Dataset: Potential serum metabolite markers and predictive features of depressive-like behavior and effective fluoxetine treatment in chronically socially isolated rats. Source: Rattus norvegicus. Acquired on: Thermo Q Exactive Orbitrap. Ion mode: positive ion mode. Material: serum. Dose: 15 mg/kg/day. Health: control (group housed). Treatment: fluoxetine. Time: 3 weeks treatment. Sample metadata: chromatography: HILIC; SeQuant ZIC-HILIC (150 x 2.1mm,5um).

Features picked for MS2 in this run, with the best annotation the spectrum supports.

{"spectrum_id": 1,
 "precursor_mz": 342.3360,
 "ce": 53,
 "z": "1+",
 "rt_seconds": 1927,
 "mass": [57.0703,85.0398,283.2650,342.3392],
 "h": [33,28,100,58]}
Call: The ion is C21H44NO2+.
Peak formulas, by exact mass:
342.3392 C21H44NO2+ precursor
283.2650 C18H35O2+ (C3H9N lost)
57.0703 C4H9+

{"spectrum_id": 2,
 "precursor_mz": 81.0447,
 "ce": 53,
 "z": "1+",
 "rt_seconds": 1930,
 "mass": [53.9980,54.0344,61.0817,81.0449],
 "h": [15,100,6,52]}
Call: The ion is C4H5N2+.
Chance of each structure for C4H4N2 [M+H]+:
Pyrimidine, c1cncnc1: 15%
Pyrazine, c1cnccn1: 10%
Pyridazine, c1ccnnc1: 3%
none of these: 72%
Peak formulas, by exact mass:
81.0449 C4H5N2+ precursor
54.0344 C3H4N+ (HCN lost)

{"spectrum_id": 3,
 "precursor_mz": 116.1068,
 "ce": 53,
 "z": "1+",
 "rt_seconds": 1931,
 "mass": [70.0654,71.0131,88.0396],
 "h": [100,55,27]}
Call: The ion is C6H14NO+.
Peak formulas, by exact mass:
70.0654 C4H8N+ (C2H6O lost)

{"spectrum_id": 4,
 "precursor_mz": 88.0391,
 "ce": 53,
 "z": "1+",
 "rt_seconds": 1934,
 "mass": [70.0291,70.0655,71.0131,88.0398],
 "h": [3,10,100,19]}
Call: The ion is C3H6NO2+.
Peak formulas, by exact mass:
88.0398 C3H6NO2+ precursor
71.0131 C3H3O2+ (NH3 lost)

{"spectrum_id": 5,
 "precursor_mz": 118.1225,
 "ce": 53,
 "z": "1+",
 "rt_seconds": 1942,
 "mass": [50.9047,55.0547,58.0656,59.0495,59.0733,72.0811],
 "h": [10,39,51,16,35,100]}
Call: The ion is C6H16NO+. Class: Organonitrogen compounds.
Chance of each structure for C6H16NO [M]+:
2-methylcholine, CC(O)C[N+](C)(C)C: 10%
none of these: 90%
Peak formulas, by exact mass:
72.0811 C4H10N+ (C2H6O lost)
59.0495 C3H7O+ (C3H9N lost)
58.0656 C3H8N+ (C3H8O lost)
55.0547 C4H7+ (C2H9NO lost)

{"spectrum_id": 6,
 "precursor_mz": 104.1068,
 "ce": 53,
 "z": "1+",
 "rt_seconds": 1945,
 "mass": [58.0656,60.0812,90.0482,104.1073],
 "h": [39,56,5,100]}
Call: The ion is C5H14NO+. Class: Organonitrogen compounds.
Peak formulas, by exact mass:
104.1073 C5H14NO+ precursor
60.0812 C3H10N+ (C2H4O lost)
58.0656 C3H8N+ (C2H6O lost)

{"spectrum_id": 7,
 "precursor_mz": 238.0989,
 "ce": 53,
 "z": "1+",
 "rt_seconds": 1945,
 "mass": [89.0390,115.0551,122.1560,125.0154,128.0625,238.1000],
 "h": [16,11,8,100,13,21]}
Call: The ion is C13H17ClNO+. Class: Benzene and substituted derivatives.
Peak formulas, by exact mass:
238.1000 C13H17ClNO+ precursor
128.0625 C10H8+•
125.0154 C7H6Cl+
115.0551 C9H7+
89.0390 C7H5+

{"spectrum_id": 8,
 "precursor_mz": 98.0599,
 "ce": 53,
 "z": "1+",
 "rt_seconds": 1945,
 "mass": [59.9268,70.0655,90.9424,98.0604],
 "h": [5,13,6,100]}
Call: The ion is C5H8NO+.
Chance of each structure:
Proline, O=C(O)C1CCCN1 as [M+H-H2O]+: 11%
3-prop-2-enylaziridin-2-one, C=CCC1NC1=O as [M+H]+: 3%
none of these: 86%
Peak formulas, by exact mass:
98.0604 C5H8NO+ precursor
70.0655 C4H8N+ (CO lost)

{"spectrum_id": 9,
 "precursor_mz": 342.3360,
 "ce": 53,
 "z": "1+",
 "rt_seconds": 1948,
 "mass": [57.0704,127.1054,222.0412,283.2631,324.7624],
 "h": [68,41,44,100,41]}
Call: The ion is C21H44NO2+.
Chance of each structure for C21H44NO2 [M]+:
hexadecanoylcholine, CCCCCCCCCCCCCCCC(=O)OCC[N+](C)(C)C: 24%
none of these: 76%
Peak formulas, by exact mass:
283.2631 C18H35O2+ (C3H9N lost)
57.0704 C4H9+

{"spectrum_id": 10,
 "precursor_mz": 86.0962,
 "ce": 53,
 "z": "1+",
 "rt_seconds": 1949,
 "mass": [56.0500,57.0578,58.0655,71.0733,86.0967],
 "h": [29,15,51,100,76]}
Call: The ion is C5H12N+. Class: Organonitrogen compounds.
Peak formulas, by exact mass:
86.0967 C5H12N+ precursor
58.0655 C3H8N+ (C2H4 lost)
56.0500 C3H6N+ (C2H6 lost)

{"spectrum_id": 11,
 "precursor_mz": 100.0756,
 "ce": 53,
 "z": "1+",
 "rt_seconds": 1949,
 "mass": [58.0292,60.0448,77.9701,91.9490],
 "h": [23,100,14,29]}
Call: The ion is C5H10NO+.
Peak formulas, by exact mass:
60.0448 C2H6NO+ (C3H4 lost)
58.0292 C2H4NO+ (C3H6 lost)

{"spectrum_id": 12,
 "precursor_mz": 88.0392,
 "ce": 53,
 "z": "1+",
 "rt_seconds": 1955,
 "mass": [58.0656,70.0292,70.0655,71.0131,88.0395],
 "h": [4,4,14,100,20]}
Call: The ion is C3H6NO2+.
Peak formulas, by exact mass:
88.0395 C3H6NO2+ precursor
71.0131 C3H3O2+ (NH3 lost)

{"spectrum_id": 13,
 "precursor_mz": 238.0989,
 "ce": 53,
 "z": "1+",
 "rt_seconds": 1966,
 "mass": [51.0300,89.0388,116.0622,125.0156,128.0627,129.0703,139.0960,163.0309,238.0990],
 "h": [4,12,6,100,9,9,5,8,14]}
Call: C13H16ClNO, [M+H]+: Ketamine or an isomer (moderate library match). CNC1(c2ccccc2Cl)CCCCC1=O. Compound class: Benzenoids / Benzene and substituted derivatives.
Peak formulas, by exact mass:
238.0990 C13H17ClNO+ precursor
163.0309 C10H8Cl+ (C3H9NO lost)
129.0703 C10H9+
125.0156 C7H6Cl+
89.0388 C7H5+

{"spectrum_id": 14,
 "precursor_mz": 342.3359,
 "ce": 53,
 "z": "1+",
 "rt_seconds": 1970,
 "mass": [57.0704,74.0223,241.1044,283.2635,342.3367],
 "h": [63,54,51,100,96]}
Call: The ion is C21H44NO2+.
Chance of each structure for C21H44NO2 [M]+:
hexadecanoylcholine, CCCCCCCCCCCCCCCC(=O)OCC[N+](C)(C)C: 30%
none of these: 70%
Peak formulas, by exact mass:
342.3367 C21H44NO2+ precursor
283.2635 C18H35O2+ (C3H9N lost)
57.0704 C4H9+

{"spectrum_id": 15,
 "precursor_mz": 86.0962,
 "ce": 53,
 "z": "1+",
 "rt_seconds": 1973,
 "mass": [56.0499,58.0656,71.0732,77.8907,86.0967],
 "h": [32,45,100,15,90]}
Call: The ion is C5H12N+. Class: Organonitrogen compounds.
Peak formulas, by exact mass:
86.0967 C5H12N+ precursor
58.0656 C3H8N+ (C2H4 lost)
56.0499 C3H6N+ (C2H6 lost)

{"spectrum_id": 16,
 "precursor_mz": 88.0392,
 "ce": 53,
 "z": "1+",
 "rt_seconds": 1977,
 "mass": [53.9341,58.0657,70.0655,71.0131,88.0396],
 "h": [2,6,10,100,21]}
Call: The ion is C3H6NO2+.
Peak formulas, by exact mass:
88.0396 C3H6NO2+ precursor
71.0131 C3H3O2+ (NH3 lost)
